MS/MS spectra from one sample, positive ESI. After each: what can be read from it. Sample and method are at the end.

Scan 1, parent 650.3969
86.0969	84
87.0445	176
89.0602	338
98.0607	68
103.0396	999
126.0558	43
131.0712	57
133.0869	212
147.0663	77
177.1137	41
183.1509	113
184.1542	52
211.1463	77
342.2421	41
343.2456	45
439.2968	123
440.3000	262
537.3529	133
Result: Likely formula C28H56O15 ([M+NH4]+, ion C28H60NO15+). Estimated probability 0.92. Eluted at 5.1 min.
Peak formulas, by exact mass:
87.0445 C4H7O2+
89.0602 C4H9O2+
103.0396 C4H7O3+
131.0712 C6H11O3+
342.2421 C22H32NO2+
Structure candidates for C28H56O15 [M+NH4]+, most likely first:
CCOC(=O)COCCOCCOCCOCCOCCOCCOCCOCCOCCOCCOCCOCCO (in silico) (0.06)
COC(=O)CCOCCOCCOCCOCCOCCOCCOCCOCCOCCOCCOCCOCCO (0.04)
something else (0.90)

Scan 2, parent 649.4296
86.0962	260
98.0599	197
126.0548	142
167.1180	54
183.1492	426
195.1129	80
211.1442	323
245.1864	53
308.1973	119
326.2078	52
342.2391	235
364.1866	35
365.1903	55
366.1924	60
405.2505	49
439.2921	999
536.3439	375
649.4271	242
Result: Likely formula C33H56N6O7 ([M+H]+, ion C33H57N6O7+). Class: Polypeptides. Estimated probability 0.98. Eluted at 5.1 min.
Peak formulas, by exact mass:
86.0962 C5H12N+
98.0599 C5H8NO+
126.0548 C6H8NO2+
167.1180 C9H15N2O+
183.1492 C10H19N2O+
195.1129 C10H15N2O2+
211.1442 C11H19N2O2+
245.1864 C12H25N2O3+
308.1973 C16H26N3O3+
326.2078 C16H28N3O4+
342.2391 C17H32N3O4+
366.1924 C19H28NO6+
405.2505 C21H33N4O4+
439.2921 C22H39N4O5+
536.3439 C27H46N5O6+ (C6H11NO lost)
649.4271 precursor

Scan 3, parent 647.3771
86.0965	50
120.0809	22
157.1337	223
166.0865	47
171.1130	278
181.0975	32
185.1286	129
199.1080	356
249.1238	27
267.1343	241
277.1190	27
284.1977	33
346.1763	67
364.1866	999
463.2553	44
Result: Likely formula C32H50N6O8 ([M+H]+, ion C32H51N6O8+). Class: Polypeptides. Estimated probability 0.99. Eluted at 5.1 min.
Peak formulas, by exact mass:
86.0965 C5H12N+
157.1337 C8H17N2O+
166.0865 C9H12NO2+
171.1130 C8H15N2O2+
185.1286 C9H17N2O2+
199.1080 C9H15N2O3+
267.1343 C13H19N2O4+
346.1763 C18H24N3O4+
364.1866 C18H26N3O5+
463.2553 C23H35N4O6+ (C9H16N2O2 lost)
Structure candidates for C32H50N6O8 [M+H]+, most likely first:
CCC(C)C(NC(=O)C(C)N)C(=O)NC(C(=O)N1CCCC1C(=O)NC(C(=O)NC(Cc1ccccc1)C(=O)O)C(C)O)C(C)C (in silico) (0.13)
CCC(C)C(NC(=O)C(C)NC(=O)C(N)C(C)C)C(=O)N1CCCC1C(=O)NC(C(=O)NC(Cc1ccccc1)C(=O)O)C(C)O (in silico) (0.08)
something else (0.79)

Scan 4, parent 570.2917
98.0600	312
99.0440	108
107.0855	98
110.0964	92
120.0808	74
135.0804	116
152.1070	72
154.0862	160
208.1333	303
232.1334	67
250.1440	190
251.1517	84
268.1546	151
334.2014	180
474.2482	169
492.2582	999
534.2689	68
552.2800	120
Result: Composition C28H44NO11+; not identified further. Estimated probability 1.00. Eluted at 5.1 min.
Peak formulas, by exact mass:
98.0600 C5H8NO+
99.0440 C5H7O2+
107.0855 C8H11+
110.0964 C7H12N+
120.0808 C8H10N+
135.0804 C9H11O+
152.1070 C9H14NO+
154.0862 C8H12NO2+
208.1333 C12H18NO2+
232.1334 C14H18NO2+
250.1440 C14H20NO3+
268.1546 C14H22NO4+
334.2014 C19H28NO4+
474.2482 C26H36NO7+ (C2H8O4 lost)
492.2582 C26H38NO8+ (C2H6O3 lost)
534.2689 C28H40NO9+ (2 H2O lost)
552.2800 C28H42NO10+ (H2O lost)

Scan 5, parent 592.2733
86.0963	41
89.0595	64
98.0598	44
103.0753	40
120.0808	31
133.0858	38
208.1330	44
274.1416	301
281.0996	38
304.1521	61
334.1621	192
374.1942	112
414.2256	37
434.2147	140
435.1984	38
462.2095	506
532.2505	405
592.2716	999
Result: Likely formula C28H43NO11 ([M+Na]+, ion C28H43NNaO11+). Estimated probability 1.00. Eluted at 5.1 min.
Peak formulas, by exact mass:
86.0963 C5H12N+
89.0595 C4H9O2+
98.0598 C5H8NO+
103.0753 C5H11O2+
120.0808 C8H10N+
208.1330 C12H18NO2+
274.1416 C14H21NNaO3+
281.0996 C12H18NaO6+
304.1521 C15H23NNaO4+
334.1621 C16H25NNaO5+
374.1942 C19H29NNaO5+
414.2256 C22H33NNaO5+ (C6H10O6 lost)
434.2147 C21H33NNaO7+ (C7H10O4 lost)
435.1984 C21H32NaO8+ (C7H11NO3 lost)
462.2095 C22H33NNaO8+ (C6H10O3 lost)
532.2505 C26H39NNaO9+ (C2H4O2 lost)
592.2716 precursor

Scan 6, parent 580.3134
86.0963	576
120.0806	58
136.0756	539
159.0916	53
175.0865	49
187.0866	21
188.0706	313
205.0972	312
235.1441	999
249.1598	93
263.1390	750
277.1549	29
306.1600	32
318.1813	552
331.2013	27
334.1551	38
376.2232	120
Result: Likely formula C31H41N5O6 ([M+H]+, ion C31H42N5O6+). Class: Polypeptides. Estimated probability 0.99. Eluted at 5.2 min.
Peak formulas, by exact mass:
86.0963 C5H12N+
120.0806 C8H10N+
136.0756 C8H10NO+
159.0916 C10H11N2+
175.0865 C10H11N2O+
188.0706 C11H10NO2+
205.0972 C11H13N2O2+
235.1441 C13H19N2O2+
249.1598 C14H21N2O2+
263.1390 C14H19N2O3+
318.1813 C17H24N3O3+
376.2232 C20H30N3O4+
Structure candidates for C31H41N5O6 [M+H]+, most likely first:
CC(C)CC(NC(=O)C(Cc1ccc(O)cc1)NC(=O)C(N)C(C)C)C(=O)NC(Cc1c[nH]c2ccccc12)C(=O)O (in silico) (0.18)
CC(C)CC(NC(=O)C(NC(=O)C(N)Cc1ccc(O)cc1)C(C)C)C(=O)NC(Cc1c[nH]c2ccccc12)C(=O)O (in silico) (0.03)
something else (0.79)

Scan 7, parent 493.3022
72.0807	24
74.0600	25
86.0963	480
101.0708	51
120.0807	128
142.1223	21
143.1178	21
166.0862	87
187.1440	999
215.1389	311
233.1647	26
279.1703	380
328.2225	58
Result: Likely formula C25H40N4O6 ([M+H]+, ion C25H41N4O6+). Estimated probability 0.99. Eluted at 5.2 min.
Peak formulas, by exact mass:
86.0963 C5H12N+
101.0708 C4H9N2O+
120.0807 C8H10N+
166.0862 C9H12NO2+
187.1440 C9H19N2O2+
215.1389 C10H19N2O3+
279.1703 C15H23N2O3+
328.2225 C16H30N3O4+ (C9H11NO2 lost)
Structure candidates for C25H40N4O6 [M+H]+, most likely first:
CC(C)CC(NC(=O)C(CC(C)C)NC(=O)C(N)C(C)O)C(=O)NC(Cc1ccccc1)C(=O)O (in silico) (0.06)
CCC(C)C(NC(=O)C(N)C(C)O)C(=O)NC(CC(C)C)C(=O)NC(Cc1ccccc1)C(=O)O (in silico) (0.04)
something else (0.90)

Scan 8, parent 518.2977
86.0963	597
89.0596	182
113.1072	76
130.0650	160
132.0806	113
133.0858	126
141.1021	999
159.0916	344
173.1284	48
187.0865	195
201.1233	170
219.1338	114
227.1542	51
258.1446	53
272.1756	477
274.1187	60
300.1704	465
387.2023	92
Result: Likely formula C26H39N5O6 ([M+H]+, ion C26H40N5O6+). Class: Polypeptides. Estimated probability 1.00. Eluted at 5.2 min.
Peak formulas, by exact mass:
86.0963 C5H12N+
113.1072 C6H13N2+
130.0650 C9H8N+
132.0806 C9H10N+
141.1021 C7H13N2O+
159.0916 C10H11N2+
173.1284 C8H17N2O2+
187.0865 C11H11N2O+
201.1233 C9H17N2O3+
219.1338 C9H19N2O4+
227.1542 C15H19N2+
258.1446 C11H20N3O4+
272.1756 C16H22N3O+
274.1187 C14H16N3O3+
300.1704 C17H22N3O2+
387.2023 C20H27N4O4+ (C6H13NO2 lost)

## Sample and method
Species: Burkholderia
Acquired on: Orbitrap ID-X
Extract: XAD resin
Genotype: empty vector control
Method: Orbitrap ID-X LC-MS/MS
Data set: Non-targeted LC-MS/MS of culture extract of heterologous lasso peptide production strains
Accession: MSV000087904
